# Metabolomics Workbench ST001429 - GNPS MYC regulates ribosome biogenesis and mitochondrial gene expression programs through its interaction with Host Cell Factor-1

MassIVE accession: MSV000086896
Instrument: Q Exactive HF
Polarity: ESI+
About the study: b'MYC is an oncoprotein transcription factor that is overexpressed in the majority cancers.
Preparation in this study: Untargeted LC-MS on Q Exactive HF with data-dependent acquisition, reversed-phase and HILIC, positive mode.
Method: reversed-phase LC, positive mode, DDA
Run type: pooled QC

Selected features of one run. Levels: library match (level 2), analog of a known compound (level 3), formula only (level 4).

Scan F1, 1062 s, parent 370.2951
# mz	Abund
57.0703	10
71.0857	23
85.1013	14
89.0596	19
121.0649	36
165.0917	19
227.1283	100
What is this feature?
Likely formula C21H36O4 ([M+NH4]+, ion C21H40NO4+). Class: Phenol ethers. Estimated probability 0.96.
Candidates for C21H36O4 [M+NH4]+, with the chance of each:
  CCCCCCC(C)(C)c1ccc(OCCOCCOCCO)cc1, p=0.30
  not listed, p=0.70
Fragment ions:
  57.0703 C4H9+
  71.0857 C5H11+
  85.1013 C6H13+
  121.0649 C8H9O+
  165.0917 C10H13O2+
  227.1283 C12H19O4+

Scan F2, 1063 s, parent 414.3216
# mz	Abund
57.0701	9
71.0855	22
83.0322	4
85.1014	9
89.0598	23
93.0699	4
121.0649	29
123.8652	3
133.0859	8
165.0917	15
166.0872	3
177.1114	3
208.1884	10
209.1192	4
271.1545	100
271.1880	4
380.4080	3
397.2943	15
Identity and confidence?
Ion formula C23H44NO5+; adduct and structure open. Estimated probability 1.00.
Fragment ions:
  57.0701 C4H9+
  71.0855 C5H11+
  85.1014 C6H13+
  121.0649 C8H9O+
  165.0917 C10H13O2+
  271.1545 C14H23O5+
  397.2943 C23H41O5+

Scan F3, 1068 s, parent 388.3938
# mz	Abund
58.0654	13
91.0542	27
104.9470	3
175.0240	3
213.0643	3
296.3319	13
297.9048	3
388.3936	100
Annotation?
[M]+ of C27H50N: N-Benzyldimethylstearyl ammonium, CCCCCCCCCCCCCCCCCC[N+](C)(C)Cc1ccccc1, or an isomer much like it. Class: Benzene and substituted derivatives. Estimated probability 0.96.
Candidates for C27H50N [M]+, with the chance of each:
  N-Benzyldimethylstearyl ammonium, CCCCCCCCCCCCCCCCCC[N+](C)(C)Cc1ccccc1, p=0.96
  not listed, p=0.04
Fragment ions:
  58.0654 C3H8N+
  91.0542 C7H7+
  296.3319 C20H42N+
  388.3936 C27H50N+ (precursor)

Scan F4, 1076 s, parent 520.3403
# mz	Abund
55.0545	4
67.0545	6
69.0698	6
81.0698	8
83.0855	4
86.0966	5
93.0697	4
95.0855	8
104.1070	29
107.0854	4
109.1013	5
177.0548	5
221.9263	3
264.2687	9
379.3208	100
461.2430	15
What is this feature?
Lipid: LPE 21:2 (C26H50NO7P, [M+H]+).
Fragment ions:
  67.0545 C5H7+
  69.0698 C5H9+
  81.0698 C6H9+
  83.0855 C6H11+
  95.0855 C7H11+
  107.0854 C8H11+
  109.1013 C8H13+
  177.0548 C10H9O3+
  264.2687 C18H34N+
  379.3208 C24H43O3+

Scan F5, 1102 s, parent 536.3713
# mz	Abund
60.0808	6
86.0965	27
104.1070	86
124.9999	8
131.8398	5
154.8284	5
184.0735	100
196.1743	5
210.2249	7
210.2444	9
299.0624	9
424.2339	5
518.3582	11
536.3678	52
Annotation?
lysophosphatidylcholine; LPC 19:1; C27H54NO7P; [M+H]+. The chain is known only by its carbons and double bonds.
Fragment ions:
  60.0808 C3H10N+
  86.0965 C5H12N+
  104.1070 C5H14NO+
  124.9999 C2H6O4P+
  184.0735 C5H15NO4P+
  536.3678 C27H55NO7P+ (precursor)

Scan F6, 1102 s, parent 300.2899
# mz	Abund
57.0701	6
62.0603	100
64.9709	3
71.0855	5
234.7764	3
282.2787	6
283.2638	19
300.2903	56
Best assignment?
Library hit: Palmitoylethanolamide; C18H37NO2; [M+H]+; C(O)CNC(=O)CCCCCCCCCCCCCCC. In shorthand, NAE 16:0. Chain, branch and double-bond positions are not determined. (Organic acids and derivatives / Carboximidic acids and derivatives).
Fragment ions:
  57.0701 C4H9+
  62.0603 C2H8NO+
  71.0855 C5H11+
  282.2787 C18H36NO+
  283.2638 C18H35O2+
  300.2903 C18H38NO2+ (precursor)

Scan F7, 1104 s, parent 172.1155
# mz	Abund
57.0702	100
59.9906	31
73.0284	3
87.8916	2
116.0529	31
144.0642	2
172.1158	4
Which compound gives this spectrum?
Ion formula C9H18NS+; adduct and structure open. Class: Isothiocyanates. Estimated probability 1.00.
Fragment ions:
  57.0702 C4H9+
  59.9906 CH2NS+
  116.0529 C5H10NS+
  172.1158 C9H18NS+ (precursor)

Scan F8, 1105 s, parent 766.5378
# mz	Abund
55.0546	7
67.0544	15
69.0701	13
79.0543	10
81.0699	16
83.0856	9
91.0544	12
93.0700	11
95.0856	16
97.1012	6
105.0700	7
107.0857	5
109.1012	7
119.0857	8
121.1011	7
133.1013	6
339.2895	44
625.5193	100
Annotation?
Fragments are those of a phosphatidylethanolamine. Mass fits PE 38:5, C43H76NO8P, as [M+H]+. Only the total of carbons and double bonds is known.
Fragment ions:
  55.0546 C4H7+
  67.0544 C5H7+
  69.0701 C5H9+
  79.0543 C6H7+
  81.0699 C6H9+
  83.0856 C6H11+
  91.0544 C7H7+
  93.0700 C7H9+
  95.0856 C7H11+
  97.1012 C7H13+
  105.0700 C8H9+
  107.0857 C8H11+
  109.1012 C8H13+
  119.0857 C9H11+
  121.1011 C9H13+
  133.1013 C10H13+
  339.2895 C21H39O3+
  625.5193 C41H69O4+

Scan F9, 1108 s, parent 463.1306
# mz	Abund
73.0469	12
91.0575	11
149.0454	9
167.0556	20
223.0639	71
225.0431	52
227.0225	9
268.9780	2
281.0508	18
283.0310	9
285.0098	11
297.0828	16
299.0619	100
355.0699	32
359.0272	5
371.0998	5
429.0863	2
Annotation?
C23H25F3N2O5S, [M+H-2H2O]+, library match (level 2). SMILES CC1CN(c2ccc(OC(F)(F)F)cc2)CC(C)N1S(=O)(=O)c1cccc2c1CC(C(=O)O)C2 A positional isomer or stereoisomer could give the same spectrum.
Fragment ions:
  91.0575 C4H11S+
  281.0508 C16H11NO2S+•
  299.0619 C16H9F2N2O2+
  355.0699 C19H10F3N2O2+

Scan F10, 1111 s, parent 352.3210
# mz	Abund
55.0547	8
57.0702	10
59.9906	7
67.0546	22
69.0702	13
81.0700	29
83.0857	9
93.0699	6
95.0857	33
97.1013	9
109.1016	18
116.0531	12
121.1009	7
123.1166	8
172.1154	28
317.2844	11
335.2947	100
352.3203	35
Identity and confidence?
Ion formula C22H42NO2+; adduct and structure open. Estimated probability 0.99.
Fragment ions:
  55.0547 C4H7+
  57.0702 C4H9+
  67.0546 C5H7+
  69.0702 C5H9+
  81.0700 C6H9+
  83.0857 C6H11+
  93.0699 C7H9+
  95.0857 C7H11+
  97.1013 C7H13+
  109.1016 C8H13+
  121.1009 C9H13+
  123.1166 C9H15+
  317.2844 C22H37O+
  335.2947 C22H39O2+
  352.3203 C22H42NO2+ (precursor)

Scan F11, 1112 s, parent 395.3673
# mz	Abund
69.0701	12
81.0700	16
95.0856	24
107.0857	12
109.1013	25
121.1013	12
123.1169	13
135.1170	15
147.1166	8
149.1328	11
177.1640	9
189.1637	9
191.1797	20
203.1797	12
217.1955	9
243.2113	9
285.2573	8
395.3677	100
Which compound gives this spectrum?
Ion formula C29H47+; adduct and structure open. Class: Steroids and steroid derivatives. Estimated probability 0.99.
Fragment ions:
  69.0701 C5H9+
  81.0700 C6H9+
  95.0856 C7H11+
  107.0857 C8H11+
  109.1013 C8H13+
  121.1013 C9H13+
  123.1169 C9H15+
  135.1170 C10H15+
  147.1166 C11H15+
  149.1328 C11H17+
  177.1640 C13H21+
  189.1637 C14H21+
  191.1797 C14H23+
  203.1797 C15H23+
  217.1955 C16H25+
  243.2113 C18H27+
  285.2573 C21H33+
  395.3677 C29H47+ (precursor)

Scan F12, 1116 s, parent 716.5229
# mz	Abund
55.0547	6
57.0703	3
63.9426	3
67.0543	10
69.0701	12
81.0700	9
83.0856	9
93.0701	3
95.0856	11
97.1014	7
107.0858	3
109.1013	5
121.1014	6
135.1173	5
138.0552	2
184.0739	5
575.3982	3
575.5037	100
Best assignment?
Lipid: PE 34:2 (C39H74NO8P, [M+H]+).
Fragment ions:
  55.0547 C4H7+
  67.0543 C5H7+
  69.0701 C5H9+
  81.0700 C6H9+
  83.0856 C6H11+
  95.0856 C7H11+
  97.1014 C7H13+
  109.1013 C8H13+
  121.1014 C9H13+
  135.1173 C10H15+
  575.5037 C37H67O4+

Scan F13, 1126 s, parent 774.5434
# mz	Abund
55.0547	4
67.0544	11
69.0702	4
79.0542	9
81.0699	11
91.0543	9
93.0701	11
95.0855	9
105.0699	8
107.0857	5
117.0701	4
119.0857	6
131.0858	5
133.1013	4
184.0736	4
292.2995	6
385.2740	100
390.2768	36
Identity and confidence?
Ion formula C45H77NO7P+; adduct and structure open. Class: Glycerophospholipids. Estimated probability 1.00.
Fragment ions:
  55.0547 C4H7+
  67.0544 C5H7+
  69.0702 C5H9+
  79.0542 C6H7+
  81.0699 C6H9+
  91.0543 C7H7+
  93.0701 C7H9+
  95.0855 C7H11+
  105.0699 C8H9+
  107.0857 C8H11+
  117.0701 C9H9+
  119.0857 C9H11+
  131.0858 C10H11+
  184.0736 C5H15NO4P+
  292.2995 C20H38N+
  385.2740 C25H37O3+
  390.2768 C20H41NO4P+

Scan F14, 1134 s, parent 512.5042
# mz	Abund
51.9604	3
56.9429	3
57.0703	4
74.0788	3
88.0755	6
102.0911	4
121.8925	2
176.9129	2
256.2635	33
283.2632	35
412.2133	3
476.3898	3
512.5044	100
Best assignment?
Ion formula C32H66NO3+; adduct and structure open. Estimated probability 0.99.
Fragment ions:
  57.0703 C4H9+
  88.0755 C4H10NO+
  102.0911 C5H12NO+
  256.2635 C16H34NO+
  283.2632 C18H35O2+
  512.5044 C32H66NO3+ (precursor)

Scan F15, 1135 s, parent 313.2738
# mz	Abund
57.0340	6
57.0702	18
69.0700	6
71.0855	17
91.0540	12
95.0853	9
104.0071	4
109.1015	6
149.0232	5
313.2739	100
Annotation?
Ion formula C19H37O3+; adduct and structure open. Class: Glycerolipids. Estimated probability 1.00.
Fragment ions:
  57.0340 C3H5O+
  57.0702 C4H9+
  69.0700 C5H9+
  71.0855 C5H11+
  91.0540 C7H7+
  95.0853 C7H11+
  109.1015 C8H13+
  313.2739 C19H37O3+ (precursor)

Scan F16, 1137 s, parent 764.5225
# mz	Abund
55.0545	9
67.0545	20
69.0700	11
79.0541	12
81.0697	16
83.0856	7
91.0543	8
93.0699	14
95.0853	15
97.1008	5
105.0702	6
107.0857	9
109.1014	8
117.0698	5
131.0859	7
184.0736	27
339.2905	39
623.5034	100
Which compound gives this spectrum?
Ion formula C43H75NO8P+; adduct and structure open. Class: Glycerophospholipids. Estimated probability 1.00.
Fragment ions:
  55.0545 C4H7+
  67.0545 C5H7+
  69.0700 C5H9+
  79.0541 C6H7+
  81.0697 C6H9+
  83.0856 C6H11+
  91.0543 C7H7+
  93.0699 C7H9+
  95.0853 C7H11+
  97.1008 C7H13+
  105.0702 C8H9+
  107.0857 C8H11+
  109.1014 C8H13+
  117.0698 C9H9+
  131.0859 C10H11+
  184.0736 C5H15NO4P+
  339.2905 C21H39O3+
  623.5034 C41H67O4+

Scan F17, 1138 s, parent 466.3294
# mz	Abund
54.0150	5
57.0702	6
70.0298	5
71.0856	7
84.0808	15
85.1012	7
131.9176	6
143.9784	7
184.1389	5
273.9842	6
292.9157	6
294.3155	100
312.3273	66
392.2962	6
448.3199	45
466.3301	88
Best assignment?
Likely formula C23H48NO6P ([M+H]+, ion C23H49NO6P+). Class: Glycerophospholipids. Estimated probability 0.95.
Fragment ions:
  57.0702 C4H9+
  71.0856 C5H11+
  84.0808 C5H10N+
  85.1012 C6H13+
  294.3155 C20H40N+
  448.3199 C23H47NO5P+
  466.3301 C23H49NO6P+ (precursor)

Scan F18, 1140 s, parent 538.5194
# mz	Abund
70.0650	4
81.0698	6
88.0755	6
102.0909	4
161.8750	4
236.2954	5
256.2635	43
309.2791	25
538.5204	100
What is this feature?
Tentative composition C34H68NO3+. Estimated probability 0.80.
Fragment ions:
  70.0650 C4H8N+
  81.0698 C6H9+
  88.0755 C4H10NO+
  102.0909 C5H12NO+
  256.2635 C16H34NO+
  309.2791 C20H37O2+
  538.5204 C34H68NO3+ (precursor)

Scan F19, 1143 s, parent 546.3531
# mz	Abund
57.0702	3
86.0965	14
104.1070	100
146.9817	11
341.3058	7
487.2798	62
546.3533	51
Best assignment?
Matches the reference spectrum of LPC 18:0: C26H54NO7P, ion [M+Na]+. Branching and the place of the chain on the backbone are not determined. Compound class: lysophosphatidylcholine.
Fragment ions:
  86.0965 C5H12N+
  104.1070 C5H14NO+
  146.9817 C2H5NaO4P+
  341.3058 C21H41O3+
  487.2798 C23H45NaO7P+
  546.3533 C26H54NNaO7P+ (precursor)

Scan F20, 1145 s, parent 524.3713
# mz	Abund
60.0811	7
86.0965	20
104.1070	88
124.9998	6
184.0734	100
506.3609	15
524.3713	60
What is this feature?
Fragments are those of a lysophosphatidylcholine. Mass fits LPC 18:0, C26H54NO7P, as [M+H]+.
Fragment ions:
  60.0811 C3H10N+
  86.0965 C5H12N+
  104.1070 C5H14NO+
  124.9998 C2H6O4P+
  184.0734 C5H15NO4P+
  506.3609 C26H53NO6P+
  524.3713 C26H55NO7P+ (precursor)
